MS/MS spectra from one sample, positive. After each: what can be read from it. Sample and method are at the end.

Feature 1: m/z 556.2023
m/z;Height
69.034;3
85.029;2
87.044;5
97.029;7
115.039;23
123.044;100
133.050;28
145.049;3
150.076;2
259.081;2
C25H34NO13+; most likely C25H30O13 as [M+NH4]+. No structure assigned. RT = 318 s.
Annotated peaks: 87.044 = C4H7O2+; 97.029 = C5H5O2+; 115.039 = C5H7O3+; 123.044 = C7H7O2+; 133.050 = C5H9O4+

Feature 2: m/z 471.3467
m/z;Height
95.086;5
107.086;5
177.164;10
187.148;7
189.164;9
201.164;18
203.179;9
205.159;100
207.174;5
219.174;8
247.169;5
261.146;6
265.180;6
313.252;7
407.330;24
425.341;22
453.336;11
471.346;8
Composition C30H47O4+; not identified further. Class: Prenol lipids. RT = 281 s.
Annotated peaks: 95.086 = C7H11+; 107.086 = C8H11+; 177.164 = C13H21+; 187.148 = C14H19+; 189.164 = C14H21+; 201.164 = C15H21+; 203.179 = C15H23+; 205.159 = C14H21O+; 207.174 = C14H23O+; 219.174 = C15H23O+; 247.169 = C16H23O2+; 265.180 = C16H25O3+; 313.252 = C22H33O+; 407.330 = C29H43O+ (loss of CH2O2 + H2O); 425.341 = C29H45O2+ (loss of CH2O2); 453.336 = C30H45O3+ (loss of H2O); 471.346 = C30H47O4+ (precursor)

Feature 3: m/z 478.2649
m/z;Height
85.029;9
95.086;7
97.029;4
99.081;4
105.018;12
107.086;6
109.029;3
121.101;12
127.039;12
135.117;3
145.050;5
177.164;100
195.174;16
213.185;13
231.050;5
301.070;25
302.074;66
C22H40NO10+; most likely C22H36O10 as [M+NH4]+. No structure assigned. RT = 300 s.
Annotated peaks: 85.029 = C4H5O2+; 95.086 = C7H11+; 99.081 = C6H11O+; 105.018 = C3H5O4+; 107.086 = C8H11+; 121.101 = C9H13+; 127.039 = C6H7O3+; 145.050 = C6H9O4+; 177.164 = C13H21+; 195.174 = C13H23O+; 213.185 = C13H25O2+; 231.050 = C9H11O7+

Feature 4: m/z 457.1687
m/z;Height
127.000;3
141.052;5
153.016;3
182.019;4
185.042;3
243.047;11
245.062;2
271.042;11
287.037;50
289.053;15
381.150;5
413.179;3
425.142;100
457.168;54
C19H30NaO11+; most likely C19H30O11 as [M+Na]+. No structure assigned. RT = 285 s.
Annotated peaks: 141.052 = C5H10NaO3+; 243.047 = C8H12NaO7+; 271.042 = C9H12NaO8+; 287.037 = C9H12NaO9+; 289.053 = C9H14NaO9+; 425.142 = C18H26NaO10+ (loss of CH4O); 457.168 = C19H30NaO11+ (precursor)

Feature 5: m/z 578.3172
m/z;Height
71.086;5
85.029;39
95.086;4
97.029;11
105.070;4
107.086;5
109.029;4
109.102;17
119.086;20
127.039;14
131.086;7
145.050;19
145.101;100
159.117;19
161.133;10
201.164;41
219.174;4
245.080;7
C27H48NO12+; most likely C27H44O12 as [M+NH4]+. No structure assigned. RT = 280 s.
Annotated peaks: 71.086 = C5H11+; 85.029 = C4H5O2+; 95.086 = C7H11+; 97.029 = C5H5O2+; 105.070 = C8H9+; 107.086 = C8H11+; 109.102 = C8H13+; 119.086 = C9H11+; 127.039 = C6H7O3+; 131.086 = C10H11+; 145.050 = C6H9O4+; 145.101 = C11H13+; 159.117 = C12H15+; 161.133 = C12H17+; 201.164 = C15H21+; 245.080 = C14H13O4+

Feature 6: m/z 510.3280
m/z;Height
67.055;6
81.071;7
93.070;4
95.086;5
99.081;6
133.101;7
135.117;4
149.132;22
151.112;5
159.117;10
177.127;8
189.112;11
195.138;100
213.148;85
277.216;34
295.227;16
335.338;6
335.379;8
C24H48NO10+; most likely C24H44O10 as [M+NH4]+. No structure assigned. RT = 337 s.
Annotated peaks: 67.055 = C5H7+; 81.071 = C6H9+; 93.070 = C7H9+; 95.086 = C7H11+; 99.081 = C6H11O+; 133.101 = C10H13+; 135.117 = C10H15+; 149.132 = C11H17+; 151.112 = C10H15O+; 159.117 = C12H15+; 177.127 = C12H17O+; 189.112 = C9H17O4+; 195.138 = C12H19O2+; 213.148 = C12H21O3+; 277.216 = C18H29O2+

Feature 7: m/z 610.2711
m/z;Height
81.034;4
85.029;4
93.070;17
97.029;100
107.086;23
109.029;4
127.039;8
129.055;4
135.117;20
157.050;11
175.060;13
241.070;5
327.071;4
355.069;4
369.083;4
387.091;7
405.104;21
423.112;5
C26H44NO15+; most likely C26H40O15 as [M+NH4]+. No structure assigned. RT = 303 s.
Annotated peaks: 81.034 = C5H5O+; 85.029 = C4H5O2+; 93.070 = C7H9+; 97.029 = C5H5O2+; 107.086 = C8H11+; 127.039 = C6H7O3+; 135.117 = C10H15+; 157.050 = C7H9O4+; 175.060 = C7H11O5+; 241.070 = C11H13O6+; 405.104 = C16H21O12+; 423.112 = C16H23O13+
Possible structures for C26H40O15 [M+NH4]+ (probability): C=CC(C)(O)CCC=C(C)COC1OC(COC(=O)CC(=O)O)C(O)C(O)C1OC1OCC(O)(COC(C)=O)C1O (in silico) (11%); something else (89%)

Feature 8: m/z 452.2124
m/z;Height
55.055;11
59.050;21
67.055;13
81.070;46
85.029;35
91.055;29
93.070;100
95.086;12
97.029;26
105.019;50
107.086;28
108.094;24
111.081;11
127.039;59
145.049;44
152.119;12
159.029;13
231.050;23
C19H34NO11+; most likely C19H30O11 as [M+NH4]+. No structure assigned. RT = 293 s.
Annotated peaks: 55.055 = C4H7+; 59.050 = C3H7O+; 67.055 = C5H7+; 81.070 = C6H9+; 85.029 = C4H5O2+; 91.055 = C7H7+; 93.070 = C7H9+; 95.086 = C7H11+; 97.029 = C5H5O2+; 105.019 = C3H5O4+; 107.086 = C8H11+; 111.081 = C7H11O+; 127.039 = C6H7O3+; 145.049 = C6H9O4+; 159.029 = C6H7O5+; 231.050 = C9H11O7+

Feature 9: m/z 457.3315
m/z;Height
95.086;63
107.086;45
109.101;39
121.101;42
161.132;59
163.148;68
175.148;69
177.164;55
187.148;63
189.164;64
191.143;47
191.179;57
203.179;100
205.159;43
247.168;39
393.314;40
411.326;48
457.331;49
C29H45O4+; most likely C29H44O4 as [M+H]+. No structure assigned. RT = 327 s.
Annotated peaks: 95.086 = C7H11+; 107.086 = C8H11+; 109.101 = C8H13+; 121.101 = C9H13+; 161.132 = C12H17+; 163.148 = C12H19+; 175.148 = C13H19+; 177.164 = C13H21+; 187.148 = C14H19+; 189.164 = C14H21+; 191.143 = C13H19O+; 191.179 = C14H23+; 203.179 = C15H23+; 205.159 = C14H21O+; 247.168 = C16H23O2+; 393.314 = C28H41O+ (loss of CH2O2 + H2O); 411.326 = C28H43O2+ (loss of CH2O2); 457.331 = C29H45O4+ (precursor)

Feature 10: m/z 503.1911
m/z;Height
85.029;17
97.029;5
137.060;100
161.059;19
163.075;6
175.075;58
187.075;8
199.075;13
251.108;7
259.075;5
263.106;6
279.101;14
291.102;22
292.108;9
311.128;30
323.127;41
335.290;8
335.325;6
Composition C26H31O10+; not identified further. RT = 284 s.
Annotated peaks: 85.029 = C4H5O2+; 97.029 = C5H5O2+; 137.060 = C8H9O2+; 161.059 = C10H9O2+; 163.075 = C10H11O2+; 175.075 = C11H11O2+; 187.075 = C12H11O2+; 199.075 = C13H11O2+; 251.108 = C17H15O2+; 259.075 = C18H11O2+; 263.106 = C18H15O2+; 279.101 = C18H15O3+; 291.102 = C19H15O3+; 311.128 = C19H19O4+; 323.127 = C20H19O4+

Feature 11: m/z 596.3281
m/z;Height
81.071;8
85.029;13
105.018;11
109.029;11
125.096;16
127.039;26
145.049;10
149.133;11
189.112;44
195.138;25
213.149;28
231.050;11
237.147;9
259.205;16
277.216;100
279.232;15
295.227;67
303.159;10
C27H50NO13+; most likely C27H46O13 as [M+NH4]+. No structure assigned. RT = 343 s.
Annotated peaks: 81.071 = C6H9+; 85.029 = C4H5O2+; 105.018 = C3H5O4+; 109.029 = C6H5O2+; 125.096 = C8H13O+; 127.039 = C6H7O3+; 145.049 = C6H9O4+; 149.133 = C11H17+; 189.112 = C9H17O4+; 195.138 = C12H19O2+; 213.149 = C12H21O3+; 231.050 = C9H11O7+; 259.205 = C18H27O+; 277.216 = C18H29O2+; 279.232 = C18H31O2+; 295.227 = C18H31O3+; 303.159 = C18H23O4+

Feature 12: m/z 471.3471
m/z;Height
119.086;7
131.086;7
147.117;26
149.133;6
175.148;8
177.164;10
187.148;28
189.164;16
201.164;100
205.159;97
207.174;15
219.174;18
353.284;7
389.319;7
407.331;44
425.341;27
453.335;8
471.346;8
Composition C30H47O4+; not identified further. RT = 310 s.
Annotated peaks: 119.086 = C9H11+; 131.086 = C10H11+; 147.117 = C11H15+; 149.133 = C11H17+; 175.148 = C13H19+; 177.164 = C13H21+; 187.148 = C14H19+; 189.164 = C14H21+; 201.164 = C15H21+; 205.159 = C14H21O+; 207.174 = C14H23O+; 219.174 = C15H23O+; 353.284 = C25H37O+; 389.319 = C29H41+ (loss of CH6O4); 407.331 = C29H43O+ (loss of CH2O2 + H2O); 425.341 = C29H45O2+ (loss of CH2O2); 453.335 = C30H45O3+ (loss of H2O); 471.346 = C30H47O4+ (precursor)

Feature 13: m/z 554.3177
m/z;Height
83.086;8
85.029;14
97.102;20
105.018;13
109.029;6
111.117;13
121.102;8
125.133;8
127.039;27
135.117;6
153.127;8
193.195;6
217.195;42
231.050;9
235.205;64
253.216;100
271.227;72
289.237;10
C25H48NO12+; most likely C25H44O12 as [M+NH4]+. No structure assigned. RT = 341 s.
Annotated peaks: 83.086 = C6H11+; 85.029 = C4H5O2+; 97.102 = C7H13+; 105.018 = C3H5O4+; 109.029 = C6H5O2+; 111.117 = C8H15+; 121.102 = C9H13+; 125.133 = C9H17+; 127.039 = C6H7O3+; 135.117 = C10H15+; 153.127 = C10H17O+; 193.195 = C14H25+; 217.195 = C16H25+; 231.050 = C9H11O7+; 235.205 = C16H27O+; 253.216 = C16H29O2+; 271.227 = C16H31O3+; 289.237 = C16H33O4+

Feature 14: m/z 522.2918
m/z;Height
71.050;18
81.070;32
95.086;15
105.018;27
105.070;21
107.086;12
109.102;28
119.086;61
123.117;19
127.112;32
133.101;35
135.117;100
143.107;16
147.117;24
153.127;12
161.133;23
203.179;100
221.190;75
C24H44NO11+; most likely C24H40O11 as [M+NH4]+. No structure assigned. RT = 307 s.
Annotated peaks: 71.050 = C4H7O+; 81.070 = C6H9+; 95.086 = C7H11+; 105.018 = C3H5O4+; 105.070 = C8H9+; 107.086 = C8H11+; 109.102 = C8H13+; 119.086 = C9H11+; 123.117 = C9H15+; 127.112 = C8H15O+; 133.101 = C10H13+; 135.117 = C10H15+; 143.107 = C8H15O2+; 147.117 = C11H15+; 153.127 = C10H17O+; 161.133 = C12H17+; 203.179 = C15H23+; 221.190 = C15H25O+

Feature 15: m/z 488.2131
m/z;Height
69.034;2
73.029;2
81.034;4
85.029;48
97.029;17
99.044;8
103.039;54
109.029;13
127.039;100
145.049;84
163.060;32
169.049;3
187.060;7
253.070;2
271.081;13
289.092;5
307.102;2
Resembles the [M+NH4]+ spectrum of 2-(hydroxymethyl)-6-[[3,4,5-trihydroxy-6-(4-prop-2-enylphenoxy)oxan-2-yl]methoxy]oxane-3,4,5-triol (C=CCc1ccc(OC2OC(COC3OC(CO)C(O)C(O)C3O)C(O)C(O)C2O)cc1, m/z 476.2126); the precursor differs by +C. Likely C22H30O11, observed as [M+NH4]+. The scaffold is a hypothesis. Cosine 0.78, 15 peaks. RT = 325 s.
Annotated peaks: 69.034 = C4H5O+; 73.029 = C3H5O2+; 81.034 = C5H5O+; 85.029 = C4H5O2+; 97.029 = C5H5O2+; 99.044 = C5H7O2+; 103.039 = C4H7O3+; 109.029 = C6H5O2+; 127.039 = C6H7O3+; 145.049 = C6H9O4+; 163.060 = C6H11O5+; 253.070 = C12H13O6+; 271.081 = C12H15O7+; 289.092 = C12H17O8+

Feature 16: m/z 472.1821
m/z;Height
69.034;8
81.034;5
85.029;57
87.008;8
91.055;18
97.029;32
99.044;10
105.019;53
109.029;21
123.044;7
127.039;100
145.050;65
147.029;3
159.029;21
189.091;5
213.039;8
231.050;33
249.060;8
C21H30NO11+; most likely C21H26O11 as [M+NH4]+. No structure assigned. RT = 341 s.
Annotated peaks: 69.034 = C4H5O+; 81.034 = C5H5O+; 85.029 = C4H5O2+; 87.008 = C3H3O3+; 91.055 = C7H7+; 97.029 = C5H5O2+; 99.044 = C5H7O2+; 105.019 = C3H5O4+; 109.029 = C6H5O2+; 123.044 = C7H7O2+; 127.039 = C6H7O3+; 145.050 = C6H9O4+; 159.029 = C6H7O5+; 189.091 = C12H13O2+; 213.039 = C9H9O6+; 231.050 = C9H11O7+; 249.060 = C9H13O8+

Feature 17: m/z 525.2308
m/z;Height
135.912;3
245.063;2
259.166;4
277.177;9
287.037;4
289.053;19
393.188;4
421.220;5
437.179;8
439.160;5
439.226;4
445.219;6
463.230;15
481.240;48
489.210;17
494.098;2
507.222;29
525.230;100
C24H38NaO11+; most likely C24H38O11 as [M+Na]+. No structure assigned. RT = 329 s.
Annotated peaks: 245.063 = C8H14NaO7+; 277.177 = C15H26NaO3+; 287.037 = C9H12NaO9+; 289.053 = C9H14NaO9+; 393.188 = C19H30NaO7+; 421.220 = C21H34NaO7+; 445.219 = C23H34NaO7+ (loss of CH4O4); 463.230 = C23H36NaO8+ (loss of CH2O3); 481.240 = C23H38NaO9+ (loss of CO2); 507.222 = C24H36NaO10+ (loss of H2O); 525.230 = C24H38NaO11+ (precursor)

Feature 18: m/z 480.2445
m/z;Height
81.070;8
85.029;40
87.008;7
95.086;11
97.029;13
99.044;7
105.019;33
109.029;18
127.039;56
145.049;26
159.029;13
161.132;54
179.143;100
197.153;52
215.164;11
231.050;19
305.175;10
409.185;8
C21H38NO11+; most likely C21H34O11 as [M+NH4]+. No structure assigned. RT = 340 s.
Annotated peaks: 81.070 = C6H9+; 85.029 = C4H5O2+; 87.008 = C3H3O3+; 95.086 = C7H11+; 97.029 = C5H5O2+; 99.044 = C5H7O2+; 105.019 = C3H5O4+; 109.029 = C6H5O2+; 127.039 = C6H7O3+; 145.049 = C6H9O4+; 159.029 = C6H7O5+; 161.132 = C12H17+; 179.143 = C12H19O+; 197.153 = C12H21O2+; 215.164 = C12H23O3+; 231.050 = C9H11O7+; 305.175 = C18H25O4+; 409.185 = C21H29O8+ (loss of H9NO3)

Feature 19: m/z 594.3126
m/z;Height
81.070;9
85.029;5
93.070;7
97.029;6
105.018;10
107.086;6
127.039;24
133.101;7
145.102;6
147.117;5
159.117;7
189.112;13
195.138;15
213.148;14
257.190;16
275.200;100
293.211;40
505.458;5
C27H48NO13+; most likely C27H44O13 as [M+NH4]+. No structure assigned. RT = 334 s.
Annotated peaks: 81.070 = C6H9+; 85.029 = C4H5O2+; 93.070 = C7H9+; 97.029 = C5H5O2+; 105.018 = C3H5O4+; 107.086 = C8H11+; 127.039 = C6H7O3+; 133.101 = C10H13+; 145.102 = C11H13+; 147.117 = C11H15+; 159.117 = C12H15+; 189.112 = C9H17O4+; 195.138 = C12H19O2+; 213.148 = C12H21O3+; 257.190 = C18H25O+; 275.200 = C18H27O2+; 293.211 = C18H29O3+

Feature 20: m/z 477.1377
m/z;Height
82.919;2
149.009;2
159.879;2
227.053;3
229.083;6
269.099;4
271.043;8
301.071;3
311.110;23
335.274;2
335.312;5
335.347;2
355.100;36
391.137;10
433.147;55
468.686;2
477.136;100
C21H26NaO11+; most likely C21H26O11 as [M+Na]+. No structure assigned. RT = 341 s.
Annotated peaks: 227.053 = C8H12NaO6+; 229.083 = C12H14NaO3+; 269.099 = C11H18NaO6+; 271.043 = C9H12NaO8+; 301.071 = C16H13O6+; 311.110 = C13H20NaO7+; 355.100 = C14H20NaO9+; 391.137 = C18H24NaO8+ (loss of C3H2O3); 433.147 = C20H26NaO9+ (loss of CO2); 477.136 = C21H26NaO11+ (precursor)
Possible structures for C21H26O11 [M+Na]+ (probability): CC(=CCOC(=O)c1ccccc1)COC1OC(COC(=O)CC(=O)O)C(O)C(O)C1O (in silico) (15%); something else (85%)

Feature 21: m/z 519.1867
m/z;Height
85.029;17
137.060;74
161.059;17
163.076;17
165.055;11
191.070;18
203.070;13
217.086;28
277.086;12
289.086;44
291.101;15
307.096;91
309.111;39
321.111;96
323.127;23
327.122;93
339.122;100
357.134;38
Composition C26H31O11+; not identified further. RT = 304 s.
Annotated peaks: 85.029 = C4H5O2+; 137.060 = C8H9O2+; 161.059 = C10H9O2+; 163.076 = C10H11O2+; 165.055 = C9H9O3+; 191.070 = C11H11O3+; 203.070 = C12H11O3+; 217.086 = C13H13O3+; 277.086 = C18H13O3+; 291.101 = C19H15O3+; 307.096 = C19H15O4+; 309.111 = C19H17O4+; 321.111 = C20H17O4+; 323.127 = C20H19O4+; 327.122 = C19H19O5+; 339.122 = C20H19O5+; 357.134 = C20H21O6+

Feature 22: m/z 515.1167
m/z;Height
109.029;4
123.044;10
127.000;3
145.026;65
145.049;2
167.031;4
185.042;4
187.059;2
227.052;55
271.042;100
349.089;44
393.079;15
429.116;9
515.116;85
C23H24NaO12+; most likely C23H24O12 as [M+Na]+. No structure assigned. RT = 351 s.
Annotated peaks: 123.044 = C7H7O2+; 145.026 = C7H6NaO2+; 167.031 = C6H8NaO4+; 227.052 = C8H12NaO6+; 271.042 = C9H12NaO8+; 349.089 = C15H18NaO8+; 393.079 = C16H18NaO10+; 429.116 = C20H22NaO9+ (loss of C3H2O3); 515.116 = C23H24NaO12+ (precursor)

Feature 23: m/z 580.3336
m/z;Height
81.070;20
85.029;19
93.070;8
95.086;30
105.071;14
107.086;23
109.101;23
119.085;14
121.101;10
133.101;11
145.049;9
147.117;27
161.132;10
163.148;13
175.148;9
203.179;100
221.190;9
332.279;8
C27H50NO12+; most likely C27H46O12 as [M+NH4]+. No structure assigned. RT = 304 s.
Annotated peaks: 81.070 = C6H9+; 85.029 = C4H5O2+; 93.070 = C7H9+; 95.086 = C7H11+; 105.071 = C8H9+; 107.086 = C8H11+; 109.101 = C8H13+; 119.085 = C9H11+; 121.101 = C9H13+; 133.101 = C10H13+; 145.049 = C6H9O4+; 147.117 = C11H15+; 161.132 = C12H17+; 163.148 = C12H19+; 175.148 = C13H19+; 203.179 = C15H23+; 221.190 = C15H25O+; 332.279 = C18H38NO4+

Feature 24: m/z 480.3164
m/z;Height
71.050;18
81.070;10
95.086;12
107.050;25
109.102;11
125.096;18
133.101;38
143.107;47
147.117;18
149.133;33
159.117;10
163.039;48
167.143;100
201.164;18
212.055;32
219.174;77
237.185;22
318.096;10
Composition C23H46NO9+; not identified further. RT = 275 s.
Annotated peaks: 71.050 = C4H7O+; 81.070 = C6H9+; 95.086 = C7H11+; 107.050 = C7H7O+; 109.102 = C8H13+; 125.096 = C8H13O+; 133.101 = C10H13+; 143.107 = C8H15O2+; 147.117 = C11H15+; 149.133 = C11H17+; 159.117 = C12H15+; 163.039 = C9H7O3+; 167.143 = C11H19O+; 201.164 = C15H21+; 212.055 = C9H10NO5+; 219.174 = C15H23O+; 237.185 = C15H25O2+

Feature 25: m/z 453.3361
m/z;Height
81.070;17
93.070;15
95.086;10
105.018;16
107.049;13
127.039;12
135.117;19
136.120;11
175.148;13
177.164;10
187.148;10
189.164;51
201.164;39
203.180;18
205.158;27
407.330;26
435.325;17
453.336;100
The ion is best explained as C30H45O3+. RT = 287 s.
Annotated peaks: 81.070 = C6H9+; 93.070 = C7H9+; 95.086 = C7H11+; 107.049 = C7H7O+; 127.039 = C6H7O3+; 135.117 = C10H15+; 175.148 = C13H19+; 177.164 = C13H21+; 187.148 = C14H19+; 189.164 = C14H21+; 201.164 = C15H21+; 203.180 = C15H23+; 205.158 = C14H21O+; 407.330 = C29H43O+ (loss of CH2O2); 435.325 = C30H43O2+ (loss of H2O); 453.336 = C30H45O3+ (precursor)

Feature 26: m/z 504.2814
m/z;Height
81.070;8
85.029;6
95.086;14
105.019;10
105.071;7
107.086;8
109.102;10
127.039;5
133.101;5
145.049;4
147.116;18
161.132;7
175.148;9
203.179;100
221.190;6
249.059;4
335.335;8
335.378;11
C24H42NO10+; most likely C24H38O10 as [M+NH4]+. No structure assigned. Class: Prenol lipids. RT = 340 s.
Annotated peaks: 81.070 = C6H9+; 85.029 = C4H5O2+; 95.086 = C7H11+; 105.019 = C3H5O4+; 105.071 = C8H9+; 107.086 = C8H11+; 109.102 = C8H13+; 127.039 = C6H7O3+; 133.101 = C10H13+; 145.049 = C6H9O4+; 147.116 = C11H15+; 161.132 = C12H17+; 175.148 = C13H19+; 203.179 = C15H23+; 221.190 = C15H25O+

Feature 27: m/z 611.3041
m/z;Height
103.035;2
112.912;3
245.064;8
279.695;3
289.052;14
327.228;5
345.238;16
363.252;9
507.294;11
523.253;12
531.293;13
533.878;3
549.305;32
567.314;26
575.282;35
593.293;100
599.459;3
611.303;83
C29H48NaO12+; most likely C29H48O12 as [M+Na]+. No structure assigned. RT = 329 s.
Annotated peaks: 245.064 = C8H14NaO7+; 289.052 = C9H14NaO9+; 531.293 = C28H44NaO8+ (loss of CH4O4); 549.305 = C28H46NaO9+ (loss of CH2O3); 567.314 = C28H48NaO10+ (loss of CO2); 593.293 = C29H46NaO11+ (loss of H2O); 611.303 = C29H48NaO12+ (precursor)

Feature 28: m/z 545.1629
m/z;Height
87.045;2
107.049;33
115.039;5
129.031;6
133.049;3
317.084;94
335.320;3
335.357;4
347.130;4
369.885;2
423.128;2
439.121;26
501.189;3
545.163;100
C25H30NaO12+; most likely C25H30O12 as [M+Na]+. No structure assigned. RT = 324 s.
Annotated peaks: 107.049 = C7H7O+; 115.039 = C5H7O3+; 129.031 = C7H6NaO+; 317.084 = C11H18NaO9+; 347.130 = C13H24NaO9+; 439.121 = C18H24NaO11+; 545.163 = C25H30NaO12+ (precursor)

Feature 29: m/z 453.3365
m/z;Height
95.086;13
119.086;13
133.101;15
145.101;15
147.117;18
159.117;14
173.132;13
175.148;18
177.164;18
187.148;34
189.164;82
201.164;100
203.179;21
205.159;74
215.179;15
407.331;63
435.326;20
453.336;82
Composition C30H45O3+; not identified further. RT = 309 s.
Annotated peaks: 95.086 = C7H11+; 119.086 = C9H11+; 133.101 = C10H13+; 145.101 = C11H13+; 147.117 = C11H15+; 159.117 = C12H15+; 173.132 = C13H17+; 175.148 = C13H19+; 177.164 = C13H21+; 187.148 = C14H19+; 189.164 = C14H21+; 201.164 = C15H21+; 203.179 = C15H23+; 205.159 = C14H21O+; 215.179 = C16H23+; 407.331 = C29H43O+ (loss of CH2O2); 435.326 = C30H43O2+ (loss of H2O); 453.336 = C30H45O3+ (precursor)

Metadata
Species: Origanum
Acquired on: Orbitrap Fusion
Sample: material: flower; setting: botanical garden, adult live plants
Study: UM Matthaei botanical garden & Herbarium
